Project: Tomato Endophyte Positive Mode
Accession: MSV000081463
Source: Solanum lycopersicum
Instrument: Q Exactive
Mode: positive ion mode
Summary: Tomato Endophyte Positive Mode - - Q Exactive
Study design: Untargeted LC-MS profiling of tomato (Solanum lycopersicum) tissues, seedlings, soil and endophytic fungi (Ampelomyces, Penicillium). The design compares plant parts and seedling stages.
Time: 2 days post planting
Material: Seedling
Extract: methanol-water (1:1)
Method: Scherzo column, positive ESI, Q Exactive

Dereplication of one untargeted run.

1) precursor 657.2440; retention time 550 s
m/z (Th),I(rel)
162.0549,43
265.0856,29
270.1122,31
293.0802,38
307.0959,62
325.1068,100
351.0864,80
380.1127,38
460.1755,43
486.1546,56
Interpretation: C36H37N2O10+; most likely C36H36N2O10 as [M+H]+. No structure assigned. (p = 0.99).
Possible structures for C36H36N2O10 [M+H]+ (probability): COc1cc(C2Oc3c(OC)cc(C=CC(=O)NCC(O)c4ccc(O)cc4)cc3C2C(=O)NCC(O)c2ccc(O)cc2)ccc1O (in silico): 0.17; other: 0.83
Peak formulas, by exact mass: 162.0549 C9H8NO2+; 265.0856 C17H13O3+; 270.1122 C16H16NO3+; 293.0802 C18H13O4+; 307.0959 C19H15O4+; 325.1068 C19H17O5+; 351.0864 C20H15O6+; 380.1127 C21H18NO6+; 460.1755 C27H26NO6+; 486.1546 C28H24NO7+

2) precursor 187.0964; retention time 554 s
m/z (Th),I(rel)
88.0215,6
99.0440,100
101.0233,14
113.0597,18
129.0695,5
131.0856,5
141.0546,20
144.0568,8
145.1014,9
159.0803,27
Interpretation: Composition C9H15O4+; not identified further. (p = 0.98).
Peak formulas, by exact mass: 99.0440 C5H7O2+; 101.0233 C4H5O3+; 113.0597 C6H9O2+; 141.0546 C7H9O3+

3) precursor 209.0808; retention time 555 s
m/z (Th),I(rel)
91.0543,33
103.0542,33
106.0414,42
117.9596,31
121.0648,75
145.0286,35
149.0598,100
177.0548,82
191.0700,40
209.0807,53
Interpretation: Composition C11H13O4+; not identified further. (p = 1.00).
Peak formulas, by exact mass: 91.0543 C7H7+; 103.0542 C8H7+; 106.0414 C7H6O+•; 121.0648 C8H9O+; 145.0286 C9H5O2+; 149.0598 C9H9O2+; 177.0548 C10H9O3+; 191.0700 C11H11O3+; 209.0807 C11H13O4+ precursor
